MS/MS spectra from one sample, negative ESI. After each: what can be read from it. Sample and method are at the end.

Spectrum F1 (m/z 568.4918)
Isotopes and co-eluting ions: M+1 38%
'522.4866','100' C33H64NO3- loss of CH2O2
'492.4761','6' C32H62NO2- loss of C2H4O3
'490.4603','5' C32H60NO2- loss of C2H6O3
'474.4655','3'
'296.2577','4' C18H34NO2-
'280.2628','24' C18H34NO-
'254.2474','6' C16H32NO-
'249.2203','4'
'237.2208','6' C16H29O-
'223.2050','6' C15H27O-
ID: Composition C34H66NO5-; not identified further. Elutes at 437 s. CE 35.

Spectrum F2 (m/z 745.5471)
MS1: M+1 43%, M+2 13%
'745.5464','1' C40H78N2O8P- (precursor)
'685.5250','100' C38H74N2O6P- loss of C2H4O2
'168.0421','17' C4H11NO4P-
ID: [M+HCOO]- of SM 34:2;O2, C39H77N2O6P. Elutes at 325 s. CE 35.

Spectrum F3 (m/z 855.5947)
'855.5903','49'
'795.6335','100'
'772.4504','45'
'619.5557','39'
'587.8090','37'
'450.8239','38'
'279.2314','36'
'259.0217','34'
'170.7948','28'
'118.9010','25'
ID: Unassigned. Elutes at 475 s. CE 35.

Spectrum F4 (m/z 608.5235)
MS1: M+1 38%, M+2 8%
'562.5178','100' C36H68NO3- loss of CH2O2
'562.4650','2'
'532.5075','5' C35H66NO2- loss of C2H4O3
'530.4927','3'
'514.4973','3'
'308.2941','18' C20H38NO-
'306.2783','6' C20H36NO-
'282.2788','3'
'265.2520','5' C18H33O-
'235.2052','4' C16H27O-
ID: Composition C37H70NO5-; not identified further. Elutes at 471 s. CE 35.

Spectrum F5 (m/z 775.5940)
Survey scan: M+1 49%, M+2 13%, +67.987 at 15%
'775.5925','1' C42H84N2O8P- (precursor)
'715.5716','100' C40H80N2O6P- loss of C2H4O2
'168.0420','16' C4H11NO4P-
ID: [M+HCOO]- of SM 36:1;O2, C41H83N2O6P. Elutes at 445 s. CE 35.

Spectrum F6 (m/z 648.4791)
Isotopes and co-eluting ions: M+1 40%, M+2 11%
'612.3918','7'
'554.7997','4'
'506.8083','4'
'480.2932','5' C24H43NNaO7-
'317.8963','4'
'212.0079','4'
'156.0399','4'
'141.0366','4'
'112.9848','100' C2H2NaO4-
'80.8896','4'
ID: Composition C36H67NNaO7-; not identified further. This ion alone may not settle the call. Elutes at 411 s. CE 35.

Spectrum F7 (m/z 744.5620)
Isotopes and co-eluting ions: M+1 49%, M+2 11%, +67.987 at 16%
'698.5539','100' C40H76NO8- loss of CH2O2
'536.5021','24' C34H66NO3-
'504.4788','2'
'488.4810','2'
'280.2624','7' C18H34NO-
'255.2314','3'
'237.2206','4'
'119.0342','2'
'101.0235','3'
'89.0237','3'
ID: Composition C41H78NO10-; not identified further. Likely class: Sphingolipids. Elutes at 409 s. CE 35.

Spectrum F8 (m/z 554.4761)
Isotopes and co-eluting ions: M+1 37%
'508.4710','100' C32H62NO3- loss of CH2O2
'478.4607','6' C31H60NO2- loss of C2H4O3
'476.4447','3'
'460.4501','3'
'296.2579','2'
'280.2628','16' C18H34NO-
'252.2317','11' C16H30NO-
'237.2207','8' C16H29O-
'226.2161','3'
'209.1897','7' C14H25O-
ID: Composition C33H64NO5-; not identified further. Elutes at 406 s. CE 35.

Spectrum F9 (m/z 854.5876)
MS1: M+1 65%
'794.5667','100' C45H81NO8P- loss of C2H4O2
'341.2881','11'
'338.7875','14'
'324.1466','13' C16H22NO6-
'303.2308','52' C20H31O2-
'283.2624','53' C18H35O2-
'267.0977','12' C10H20O6P-
'251.2893','10'
'244.1955','12'
'192.1650','11'
ID: phosphatidylcholine; PC 18:0_20:4; C46H84NO8P; [M+HCOO]-. Elutes at 451 s. CE 35.

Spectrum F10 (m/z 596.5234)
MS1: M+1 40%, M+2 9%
'550.5181','100' C35H68NO3- loss of CH2O2
'520.5082','6'
'518.4927','4'
'502.4973','4' C34H64NO- loss of C2H6O4
'310.2730','3'
'308.2934','3'
'294.2784','19' C19H36NO-
'268.2626','5' C17H34NO-
'251.2366','5' C17H31O-
'237.2208','4' C16H29O-
ID: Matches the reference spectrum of Cer 35:1;O2: C35H69NO3, ion [M+HCOO]-. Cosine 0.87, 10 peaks. Elutes at 490 s. CE 35.

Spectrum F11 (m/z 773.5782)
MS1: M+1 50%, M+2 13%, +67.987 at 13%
'727.4785','3'
'713.5569','100' C40H78N2O6P- loss of C2H4O2
'595.3839','3'
'463.2869','2'
'462.2838','1'
'168.0421','14' C4H11NO4P-
'158.9746','1'
ID: [M+HCOO]- of SM 36:2;O2, C41H81N2O6P (rule-based lipid annotation). Elutes at 396 s. CE 35.

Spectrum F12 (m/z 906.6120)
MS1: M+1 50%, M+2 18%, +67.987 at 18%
'860.6057','100' C46H86NO13- loss of CH2O2
'698.5544','4'
'680.5438','4'
'536.5018','6' C34H66NO3-
'280.2630','3'
'237.2211','1'
'221.0649','1'
'179.0543','1'
'113.0235','2'
'101.0236','3'
ID: Composition C47H88NO15-; not identified further. Elutes at 382 s. CE 35.

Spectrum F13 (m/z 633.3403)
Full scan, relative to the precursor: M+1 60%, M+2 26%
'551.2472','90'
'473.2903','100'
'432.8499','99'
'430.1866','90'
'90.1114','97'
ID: No confident match or formula. Elutes at 300 s. CE 35.

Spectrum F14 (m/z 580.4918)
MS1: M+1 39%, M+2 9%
'534.4865','100' C34H64NO3- loss of CH2O2
'504.4761','7' C33H62NO2- loss of C2H4O3
'502.4601','6' C33H60NO2- loss of C2H6O3
'296.2577','4'
'280.2630','31' C18H34NO-
'261.2210','5' C18H29O-
'255.2313','3'
'254.2477','6' C16H32NO-
'237.2211','7' C16H29O-
'235.2053','7' C16H27O-
ID: Composition C35H66NO5-; not identified further. Elutes at 412 s. CE 35.

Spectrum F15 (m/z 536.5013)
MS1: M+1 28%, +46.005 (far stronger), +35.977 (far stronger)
'536.5023','100' C34H66NO3- (precursor)
'506.4915','8' C33H64NO2- loss of CH2O
'504.4758','5' C33H62NO2- loss of CH4O
'490.1918','8'
'358.0943','12'
'280.2629','45' C18H34NO-
'263.2363','9' C18H31O-
'255.2314','5' C16H31O2-
'254.2472','8' C16H32NO-
'237.2209','24' C16H29O-
ID: Lipid Cer 34:1;O2 (C34H67NO3, [M-H]-), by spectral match. Only the total of carbons and double bonds is known. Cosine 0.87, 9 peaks. Elutes at 465 s. CE 35.

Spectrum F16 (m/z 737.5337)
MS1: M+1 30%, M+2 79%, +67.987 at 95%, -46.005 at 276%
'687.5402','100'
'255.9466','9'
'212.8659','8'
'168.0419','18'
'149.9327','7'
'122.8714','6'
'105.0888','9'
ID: No annotation. Elutes at 395 s. CE 35.

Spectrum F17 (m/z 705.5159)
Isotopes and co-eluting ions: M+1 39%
'645.4997','100'
'475.5154','4'
'289.7541','5'
'246.9452','4'
'168.0430','15' C4H11NO4P-
'104.9842','5'
ID: sphingomyelin; SM 31:1;O2; C36H73N2O6P; [M+HCOO]-. Only the total of carbons and double bonds is known. Elutes at 284 s. CE 35.

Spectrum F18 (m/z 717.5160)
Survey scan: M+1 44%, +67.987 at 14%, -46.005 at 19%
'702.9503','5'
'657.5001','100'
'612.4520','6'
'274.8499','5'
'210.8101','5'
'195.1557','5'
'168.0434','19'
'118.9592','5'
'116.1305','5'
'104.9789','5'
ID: Fragments are those of a sphingomyelin. Mass fits SM 32:2;O2, C37H73N2O6P, as [M+HCOO]-. Only the total of carbons and double bonds is known. Elutes at 257 s. CE 35.

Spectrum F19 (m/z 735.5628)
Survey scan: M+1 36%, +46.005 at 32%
'675.5408','100' C37H76N2O6P- loss of C2H4O2
'542.4314','8' C31H61NO4P-
'434.8155','7'
'394.3906','10'
'353.2743','7'
'288.8582','7'
'267.7602','9'
'225.9650','8'
'189.8352','7'
'168.0419','13' C4H11NO4P-
ID: Lipid: SM 33:0;O2 (C38H79N2O6P, [M+HCOO]-). Sum composition; the individual chains are not resolved. Elutes at 375 s. CE 35.

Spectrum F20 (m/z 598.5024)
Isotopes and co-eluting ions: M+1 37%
'552.4973','100' C34H66NO4- loss of CH2O2
'520.4713','2'
'504.4761','5' C33H62NO2- loss of C2H6O4
'312.2524','3'
'296.2577','7' C18H34NO2-
'271.2261','5' C16H31O3-
'266.2473','3'
'253.2156','4'
'237.2205','3'
'225.2210','9' C15H29O-
ID: Composition C35H68NO6-; not identified further. Elutes at 439 s. CE 35.

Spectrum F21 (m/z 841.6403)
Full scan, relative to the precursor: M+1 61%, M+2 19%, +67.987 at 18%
'795.5569','4'
'781.6188','100' C45H86N2O6P- loss of C2H4O2
'777.5390','3'
'518.0452','2'
'467.3958','2'
'422.2256','2'
'381.3960','2'
'277.3002','1'
'197.0951','1'
'168.0419','15' C4H11NO4P-
ID: Composition C47H90N2O8P-; not identified further. Elutes at 478 s. CE 35.

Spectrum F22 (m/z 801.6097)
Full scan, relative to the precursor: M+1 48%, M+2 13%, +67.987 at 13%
'741.5879','100' C42H82N2O6P- loss of C2H4O2
'168.0418','16' C4H11NO4P-
ID: C44H86N2O8P-; most likely C43H85N2O6P as [M+HCOO]-. No structure assigned. Elutes at 455 s. CE 35.

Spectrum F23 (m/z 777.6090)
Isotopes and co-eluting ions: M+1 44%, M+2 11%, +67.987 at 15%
'777.6103','1' C42H86N2O8P- (precursor)
'717.5880','100' C40H82N2O6P- loss of C2H4O2
'168.0421','16' C4H11NO4P-
ID: [M+HCOO]- of SM 36:0;O2, C41H85N2O6P. Elutes at 467 s. CE 35.

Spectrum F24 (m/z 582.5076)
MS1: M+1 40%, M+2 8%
'536.5026','100' C34H66NO3- loss of CH2O2
'506.4915','7' C33H64NO2- loss of C2H4O3
'504.4762','4' C33H62NO2- loss of C2H6O3
'488.4810','3'
'296.2582','3'
'280.2632','27' C18H34NO-
'263.2366','4'
'255.2315','3'
'254.2477','5' C16H32NO-
'237.2211','15' C16H29O-
ID: Composition C35H68NO5-; not identified further. Likely class: Sphingolipids. Elutes at 464 s. CE 35.

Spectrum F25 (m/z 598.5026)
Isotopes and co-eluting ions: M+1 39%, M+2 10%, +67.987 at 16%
'552.4974','100' C34H66NO4- loss of CH2O2
'522.4888','15' C33H64NO3- loss of C2H4O3
'405.3102','9'
'374.8845','8'
'280.2635','15' C18H34NO-
'210.9074','7'
'164.0656','7'
'148.9720','7'
'127.1630','7'
ID: Composition C35H68NO6-; not identified further. Elutes at 364 s. CE 35.

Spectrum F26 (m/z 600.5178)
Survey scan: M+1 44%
'554.5131','100' C34H68NO4- loss of CH2O2
'554.3679','19'
'554.3222','8'
'511.8709','7'
'464.2754','14'
'461.9205','8'
'410.8520','7'
'298.2744','13' C18H36NO2-
'267.2317','13' C17H31O2-
'255.2318','9' C16H31O2-
ID: Composition C35H70NO6-; not identified further. Likely class: Sphingolipids. Elutes at 431 s. CE 35.

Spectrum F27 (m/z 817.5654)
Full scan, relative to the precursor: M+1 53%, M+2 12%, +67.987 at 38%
'689.5572','59'
'579.3868','11'
'553.3720','21'
'281.2467','33'
'255.2313','34' C16H31O2-
'241.1068','6'
'237.2205','6'
'197.1169','28'
'179.1064','13'
'112.9847','100' C2H2NaO4-
ID: Composition C41H83N2NaO10P-; not identified further. This ion alone may not settle the call. Elutes at 409 s. CE 35.

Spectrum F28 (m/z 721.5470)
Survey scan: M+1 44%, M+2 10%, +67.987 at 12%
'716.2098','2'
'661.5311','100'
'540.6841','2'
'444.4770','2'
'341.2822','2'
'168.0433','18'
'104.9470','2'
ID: [M+HCOO]- of SM 32:0;O2, C37H77N2O6P (rule-based lipid annotation). Elutes at 343 s. CE 35.

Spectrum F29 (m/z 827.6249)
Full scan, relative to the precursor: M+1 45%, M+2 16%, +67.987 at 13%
'808.0974','1'
'798.9485','1'
'767.6033','100' C44H84N2O6P- loss of C2H4O2
'428.0040','1'
'230.1067','1'
'186.7721','1'
'168.0418','12' C4H11NO4P-
'148.8233','1'
'146.8645','1'
'96.9594','2'
ID: Fragments are those of a sphingomyelin. Mass fits SM 40:3;O2, C45H87N2O6P, as [M+HCOO]-. Elutes at 451 s. CE 35.

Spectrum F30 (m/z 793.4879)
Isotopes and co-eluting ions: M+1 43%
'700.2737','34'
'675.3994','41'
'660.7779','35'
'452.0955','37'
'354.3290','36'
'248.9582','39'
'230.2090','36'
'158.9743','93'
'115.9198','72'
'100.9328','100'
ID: No confident match or formula. Elutes at 345 s. CE 35.

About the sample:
Species: Homo sapiens
Mass spectrometer: Obitrap ID-X Tribrid
Study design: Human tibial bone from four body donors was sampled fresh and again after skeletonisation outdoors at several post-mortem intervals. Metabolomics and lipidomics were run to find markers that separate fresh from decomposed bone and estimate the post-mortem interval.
Run details: time: 2-10 days (fresh, pre-placement); material: tibial bone; clinical group: deceased body donor; decomposition stage: Fresh; method: HILIC, negative ESI, metabolomics
Study: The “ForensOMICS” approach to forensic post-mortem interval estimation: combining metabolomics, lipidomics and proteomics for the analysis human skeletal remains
